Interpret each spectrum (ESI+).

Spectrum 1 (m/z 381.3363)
95.086: 22 (C7H11+); 97.101: 14 (C7H13+); 109.101: 61 (C8H13+); 111.080: 11 (C7H11O+); 111.117: 13 (C8H15+); 121.101: 10 (C9H13+); 123.117: 36 (C9H15+); 127.112: 7 (C8H15O+); 135.117: 8 (C10H15+); 137.096: 9 (C9H13O+); 137.132: 18 (C10H17+); 138.128: 9; 139.112: 9 (C9H15O+); 149.132: 12 (C11H17+); 151.148: 32 (C11H19+); 163.148: 15 (C12H19+); 177.164: 8 (C13H21+); 191.179: 18 (C14H23+); 205.195: 7 (C15H25+); 221.190: 7 (C15H25O+); 345.315: 21 (C24H41O+ loss of 2 H2O); 363.326: 100 (C24H43O2+ loss of H2O)
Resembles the [M+H]+ spectrum of FA 22:1 (m/z 339.3258); the precursor differs by +C2H2O. That gives C24H44O3 ([M+H]+). The link is tentative. Elutes at 21.1 min.

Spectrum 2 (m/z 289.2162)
109.101: 3 (C8H13+); 123.117: 3; 135.080: 14 (C9H11O+); 149.060: 30 (C9H9O2+); 149.096: 4 (C10H13O+); 149.132: 2; 163.112: 3 (C11H15O+); 173.096: 4 (C12H13O+); 175.111: 3; 177.091: 15 (C11H13O2+); 187.111: 5 (C13H15O+); 189.127: 3; 191.106: 72 (C12H15O2+ loss of C7H14); 201.127: 8 (C14H17O+ loss of C5H12O); 203.143: 2; 205.122: 15 (C13H17O2+ loss of C6H12); 215.143: 6 (C15H19O+ loss of C4H10O); 219.138: 12 (C14H19O2+ loss of C5H10); 233.153: 3 (C15H21O2+ loss of C4H8); 271.205: 7 (C19H27O+ loss of H2O); 289.216: 100 (C19H29O2+ (precursor))
Ion formula C19H29O2+; adduct and structure open. Elutes at 21.3 min.

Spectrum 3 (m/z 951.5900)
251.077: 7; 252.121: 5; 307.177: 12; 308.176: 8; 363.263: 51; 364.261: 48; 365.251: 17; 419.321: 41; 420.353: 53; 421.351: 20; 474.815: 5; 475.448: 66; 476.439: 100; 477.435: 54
Unassigned. Elutes at 20.3 min.

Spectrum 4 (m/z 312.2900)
95.086: 7 (C7H11+); 109.101: 7 (C8H13+); 123.117: 4; 183.174: 5 (C12H23O+); 239.237: 11 (C16H31O+ loss of C3H7NO); 267.268: 8 (C18H35O+ loss of CH3NO); 270.279: 3; 284.295: 100 (C18H38NO+ loss of CO); 312.290: 40 (C19H38NO2+ (precursor))
Ion C19H38NO2+, likely [M+H]+ of C19H37NO2; structure open. Elutes at 20.8 min.

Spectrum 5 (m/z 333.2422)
97.101: 12 (C7H13+); 111.117: 15 (C8H15+); 135.080: 15 (C9H11O+); 149.060: 73 (C9H9O2+); 179.070: 15 (C10H11O3+); 189.091: 30 (C12H13O2+); 189.127: 15 (C13H17O+); 191.106: 11 (C12H15O2+); 193.086: 29 (C11H13O3+); 203.106: 37 (C13H15O2+); 203.143: 22 (C14H19O+); 207.101: 28 (C12H15O3+); 217.122: 21 (C14H17O2+); 221.117: 17 (C13H17O3+); 229.158: 30 (C16H21O+); 231.138: 36 (C15H19O2+); 245.153: 15 (C16H21O2+ loss of C5H12O); 249.148: 11 (C15H21O3+ loss of C6H12); 287.237: 13 (C20H31O+ loss of CH2O2); 297.221: 19 (C21H29O+ loss of 2 H2O); 315.232: 100 (C21H31O2+ loss of H2O); 333.244: 59 (C21H33O3+ (precursor))
Ion formula C21H33O3+; adduct and structure open. Elutes at 21.6 min.

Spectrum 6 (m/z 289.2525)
95.085: 3 (C7H11+); 109.101: 4 (C8H13+); 121.101: 3 (C9H13+); 135.080: 9 (C9H11O+); 147.117: 5 (C11H15+); 149.060: 3; 149.132: 5 (C11H17+); 163.148: 5 (C12H19+); 175.148: 4 (C13H19+); 177.091: 3; 177.164: 3 (C13H21+); 191.106: 4; 201.127: 3; 205.122: 5; 215.142: 4; 215.179: 13 (C16H23+ loss of C4H10O); 217.195: 3 (C16H25+ loss of C4H8O); 219.137: 15; 233.189: 11 (C16H25O+ loss of C4H8); 271.205: 6; 271.242: 30 (C20H31+ loss of H2O); 289.252: 100 (C20H33O+ (precursor))
Ion formula C20H33O+; adduct and structure open. Elutes at 19.9 min.

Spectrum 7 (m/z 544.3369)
104.107: 58 (C5H14NO+); 146.982: 11 (C2H5NaO4P+); 339.289: 6 (C21H39O3+); 485.263: 100 (C23H43NaO7P+ loss of C3H9N); 544.337: 9 (C26H52NNaO7P+ (precursor))
[M+Na]+ of LPC 18:1, C26H52NO7P; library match, given at the level the spectrum supports. Double-bond position and branching are not determined. Class: lysophosphatidylcholine. Elutes at 20.6 min.

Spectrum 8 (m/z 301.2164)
188.083: 8; 189.091: 26 (C12H13O2+); 216.114: 3; 217.122: 100 (C14H17O2+ loss of C6H12); 301.216: 74 (C20H29O2+ (precursor))
Ion formula C20H29O2+; adduct and structure open. Elutes at 19.8 min.

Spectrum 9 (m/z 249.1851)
107.049: 3 (C7H7O+); 109.101: 9 (C8H13+); 123.080: 3 (C8H11O+); 123.117: 2 (C9H15+); 132.138: 2; 135.080: 24 (C9H11O+); 137.132: 2 (C10H17+); 147.080: 4 (C10H11O+); 149.096: 9 (C10H13O+); 151.075: 14 (C9H11O2+ loss of C7H14); 161.096: 4 (C11H13O+ loss of C5H12O); 163.112: 6 (C11H15O+ loss of C5H10O); 165.091: 3 (C10H13O2+ loss of C6H12); 175.112: 16 (C12H15O+ loss of C4H10O); 177.127: 3 (C12H17O+ loss of C4H8O); 179.107: 5 (C11H15O2+ loss of C5H10); 179.143: 4 (C12H19O+ loss of C4H6O); 189.127: 4 (C13H17O+ loss of C3H8O); 193.122: 19 (C12H17O2+ loss of C4H8); 231.174: 9 (C16H23O+ loss of H2O); 231.210: 3; 249.184: 100 (C16H25O2+ (precursor))
Ion C16H25O2+, likely [M+H]+ of C16H24O2; structure open. Elutes at 21.4 min.

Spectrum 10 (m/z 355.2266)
103.075: 10 (C5H11O2+); 107.049: 15 (C7H7O+); 109.101: 3; 135.080: 100 (C9H11O+); 140.143: 4; 147.080: 7 (C10H11O+); 149.060: 10 (C9H9O2+); 149.096: 6 (C10H13O+); 151.075: 7 (C9H11O2+); 161.096: 7 (C11H13O+); 163.075: 5 (C10H11O2+); 163.111: 25 (C11H15O+); 175.111: 51 (C12H15O+); 179.107: 4 (C11H15O2+); 189.127: 14 (C13H17O+); 191.106: 4; 215.142: 4; 233.153: 18 (C15H21O2+); 256.109: 4; 285.009: 4; 285.148: 5 (C18H21O3+ loss of C5H10); 355.227: 20 (C23H31O3+ (precursor))
Ion formula probably C23H31O3+. Elutes at 20.1 min.

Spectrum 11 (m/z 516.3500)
103.039: 100 (C4H7O3+); 104.107: 14; 121.065: 19 (C8H9O+); 140.143: 11; 147.065: 5 (C6H11O4+); 147.080: 4; 165.091: 14 (C10H13O2+); 209.117: 5 (C12H17O3+); 247.205: 14 (C17H27O+); 265.176: 4; 291.232: 12 (C19H31O2+); 377.302: 7; 403.317: 4; 404.313: 37; 474.390: 4
Ion C27H50NO8+, likely [M+NH4]+ of C27H46O8; structure open. Elutes at 20.0 min.
Chance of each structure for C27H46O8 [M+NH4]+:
- CCCCCCCCCc1ccc(OCCOCCOCCOCCOCCOCC(=O)O)cc1: 32%
- CCCCCCC(C)(C)c1ccc(OCCOCCOCCOCCOCCOCC(=O)O)cc1 (in silico): 6%
- CCC(C)CCC(CC)c1ccc(OCCOCCOCCOCCOCCOCC(=O)O)cc1: 4%
- other: 58%

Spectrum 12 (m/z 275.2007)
109.101: 2 (C8H13+); 111.117: 7 (C8H15+); 135.080: 8 (C9H11O+); 135.117: 2 (C10H15+); 149.060: 27 (C9H9O2+); 149.096: 3 (C10H13O+); 149.132: 2 (C11H17+); 151.075: 3 (C9H11O2+); 163.112: 2 (C11H15O+); 173.096: 2 (C12H13O+); 175.111: 2 (C12H15O+); 177.091: 8 (C11H13O2+ loss of C7H14); 187.112: 2 (C13H15O+ loss of C5H12O); 189.127: 2 (C13H17O+ loss of C5H10O); 191.106: 27 (C12H15O2+ loss of C6H12); 191.178: 2 (C14H23+ loss of C4H4O2); 201.127: 5 (C14H17O+ loss of C4H10O); 205.122: 7 (C13H17O2+ loss of C5H10); 215.143: 2 (C15H19O+ loss of C3H8O); 219.138: 11 (C14H19O2+ loss of C4H8); 257.190: 10 (C18H25O+ loss of H2O); 275.200: 100 (C18H27O2+ (precursor))
Ion formula C18H27O2+; adduct and structure open. Elutes at 20.9 min.

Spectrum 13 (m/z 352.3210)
95.086: 40 (C7H11+); 97.101: 8 (C7H13+); 109.101: 36 (C8H13+); 121.101: 7 (C9H13+); 123.117: 25 (C9H15+); 127.112: 8 (C8H15O+); 135.117: 6 (C10H15+); 137.132: 12 (C10H17+); 142.159: 32 (C9H20N+); 149.132: 5 (C11H17+); 151.148: 6 (C11H19+); 156.175: 5 (C10H22N+); 161.132: 5 (C12H17+); 175.148: 5 (C13H19+); 209.153: 5 (C13H21O2+); 209.190: 6 (C14H25O+); 210.185: 8 (C13H24NO+); 289.289: 5 (C21H37+ loss of CH5NO2); 299.273: 6 (C22H35+ loss of 2 H2O + NH3); 317.284: 18 (C22H37O+ loss of H2O + NH3); 335.294: 100 (C22H39O2+ loss of NH3); 352.321: 27 (C22H42NO2+ (precursor))
Ion formula C22H42NO2+; adduct and structure open. Elutes at 21.8 min.

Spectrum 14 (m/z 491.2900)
121.101: 3; 140.143: 7; 149.096: 45 (C10H13O+); 205.159: 12 (C14H21O+); 267.042: 8 (C12H12O5P+); 271.109: 6 (C13H20O4P+); 286.133: 4; 323.104: 50 (C16H20O5P+); 351.323: 8; 378.334: 3; 379.167: 100 (C20H28O5P+); 379.267: 3; 435.229: 47 (C24H36O5P+ loss of C4H8); 491.289: 5 (C28H44O5P+ (precursor))
Ion C28H44O5P+, likely [M+H]+ of C28H43O5P; structure open. Elutes at 20.7 min.

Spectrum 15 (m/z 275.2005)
95.086: 3 (C7H11+); 111.117: 5 (C8H15+); 121.028: 3 (C7H5O2+); 135.080: 7 (C9H11O+); 135.116: 2 (C10H15+); 149.060: 44 (C9H9O2+); 149.096: 3 (C10H13O+); 153.127: 4 (C10H17O+); 163.111: 4 (C11H15O+); 173.096: 4 (C12H13O+); 175.111: 2 (C12H15O+); 177.091: 6 (C11H13O2+ loss of C7H14); 187.111: 4 (C13H15O+ loss of C5H12O); 189.127: 3 (C13H17O+ loss of C5H10O); 191.106: 22 (C12H15O2+ loss of C6H12); 201.127: 6 (C14H17O+ loss of C4H10O); 205.122: 5 (C13H17O2+ loss of C5H10); 215.143: 4 (C15H19O+ loss of C3H8O); 217.158: 4 (C15H21O+ loss of C3H6O); 219.138: 3 (C14H19O2+ loss of C4H8); 257.190: 7 (C18H25O+ loss of H2O); 275.200: 100 (C18H27O2+ (precursor))
Ion formula C18H27O2+; adduct and structure open. Elutes at 19.9 min.

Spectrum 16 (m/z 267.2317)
95.086: 64 (C7H11+); 97.101: 25 (C7H13+); 109.101: 63 (C8H13+); 111.117: 17 (C8H15+); 123.080: 16 (C8H11O+); 123.117: 55 (C9H15+); 137.096: 18 (C9H13O+); 137.132: 71 (C10H17+); 141.091: 56 (C8H13O2+); 151.112: 27 (C10H15O+); 151.148: 38 (C11H19+); 155.106: 16 (C9H15O2+); 165.127: 45 (C11H17O+); 165.164: 22 (C12H21+); 179.143: 47 (C12H19O+ loss of C5H12O); 183.138: 19 (C11H19O2+ loss of C6H12); 193.158: 21 (C13H21O+ loss of C4H10O); 210.185: 16; 221.226: 22 (C16H29+ loss of CH2O2); 231.210: 24 (C17H27+ loss of 2 H2O); 249.221: 87 (C17H29O+ loss of H2O); 267.230: 100 (C17H31O2+ (precursor))
Ion C17H31O2+, likely [M+H]+ of C17H30O2; structure open. Elutes at 20.6 min.
Chance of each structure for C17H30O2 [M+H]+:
- 4-dodecyl-2-methyl-2H-furan-5-one, CCCCCCCCCCCCC1=CC(C)OC1=O: 22%
- Capensifuranone, CCCC(C)CC(C)CC(C)C1OC(=O)C(C)=C1C: 7%
- 2-heptyl-4-hexyl-2H-furan-5-one, CCCCCCCC1C=C(CCCCCC)C(=O)O1: 6%
- other: 65%

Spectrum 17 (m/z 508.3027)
95.086: 3; 109.101: 4; 155.010: 9 (C3H8O5P+); 367.284: 100 (C22H39O4+)
Ion formula C24H47NO8P+; adduct and structure open. Likely class: Glycerophospholipids. Elutes at 21.3 min.

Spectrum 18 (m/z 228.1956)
93.070: 7 (C7H9+); 95.085: 65 (C7H11+); 97.065: 7 (C6H9O+); 97.101: 25 (C7H13+); 109.101: 58 (C8H13+); 111.080: 12 (C7H11O+); 111.117: 11 (C8H15+); 119.085: 15 (C9H11+); 121.101: 7 (C9H13+); 123.080: 6 (C8H11O+); 123.117: 8 (C9H15+); 133.101: 19 (C10H13+ loss of C3H13NO2); 135.117: 8 (C10H15+ loss of C3H11NO2); 137.096: 12; 147.117: 10 (C11H15+ loss of C2H11NO2); 149.132: 9 (C11H17+ loss of C2H9NO2); 151.148: 17 (C11H19+ loss of C2H7NO2); 175.148: 100 (C13H19+ loss of 2 H2O + NH3); 193.158: 59 (C13H21O+ loss of H2O + NH3); 210.185: 70 (C13H24NO+ loss of H2O); 211.169: 27 (C13H23O2+ loss of NH3); 228.195: 69 (C13H26NO2+ (precursor))
Ion formula C13H26NO2+; adduct and structure open. Likely class: Fatty Acyls. Elutes at 21.6 min.

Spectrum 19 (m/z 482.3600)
103.039: 7; 104.107: 100 (C5H14NO+); 105.110: 4; 181.026: 4 (C5H10O5P+); 184.073: 15 (C5H15NO4P+); 240.100: 5 (C8H19NO5P+); 482.358: 83 (C24H53NO6P+ (precursor))
Lipid LPC O-16:0 (C24H52NO6P, [M+H]+), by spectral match. Alternative with the same formula: PC O-16:0. Class: ether lysophosphatidylcholine. Elutes at 21.9 min.

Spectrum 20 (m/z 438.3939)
95.086: 9 (C7H11+); 109.101: 13 (C8H13+); 111.117: 7 (C8H15+); 113.000: 7; 123.117: 11 (C9H15+); 135.116: 7 (C10H15+); 140.144: 6; 149.060: 12 (C9H9O2+); 149.133: 7 (C11H17+); 161.132: 9 (C12H17+); 163.112: 6 (C11H15O+); 175.148: 6 (C13H19+); 203.179: 8 (C15H23+); 215.180: 7 (C16H23+); 255.212: 6; 257.226: 9; 273.221: 16; 274.180: 12; 285.256: 13; 367.336: 63 (C27H43+ loss of H9NO3); 385.346: 100 (C27H45O+ loss of 2 H2O + NH3); 420.384: 7 (C27H50NO2+ loss of H2O)
Ion C27H52NO3+, likely [M+NH4]+ of C27H48O3; structure open. Likely class: Steroids and steroid derivatives. Elutes at 20.9 min.
Chance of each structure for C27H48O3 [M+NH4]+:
- Cholestane-3,5,6-triol, CC(C)CCCC(C)C1CCC2C3CC(O)C4(O)CC(O)CCC4(C)C3CCC12C: 7%
- 5beta-Cholestane-3beta,7alpha,25-triol, CC(CCCC(C)(C)O)C1CCC2C3C(O)CC4CC(O)CCC4(C)C3CCC12C: 4%
- 5beta-cholestane-3alpha,7alpha,12alpha-triol, CC(C)CCCC(C)C1CCC2C3C(O)CC4CC(O)CCC4(C)C3CC(O)C12C: 4%
- other: 85%

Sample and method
Species: Homo sapiens
Acquired on: LTQ Orbitrap Velos
Study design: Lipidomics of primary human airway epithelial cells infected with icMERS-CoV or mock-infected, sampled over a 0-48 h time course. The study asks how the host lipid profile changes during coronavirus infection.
Treatment: mock infection
Time: 12 h
Method: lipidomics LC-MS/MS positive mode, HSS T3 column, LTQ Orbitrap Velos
Material: primary human airway epithelial cells
Project: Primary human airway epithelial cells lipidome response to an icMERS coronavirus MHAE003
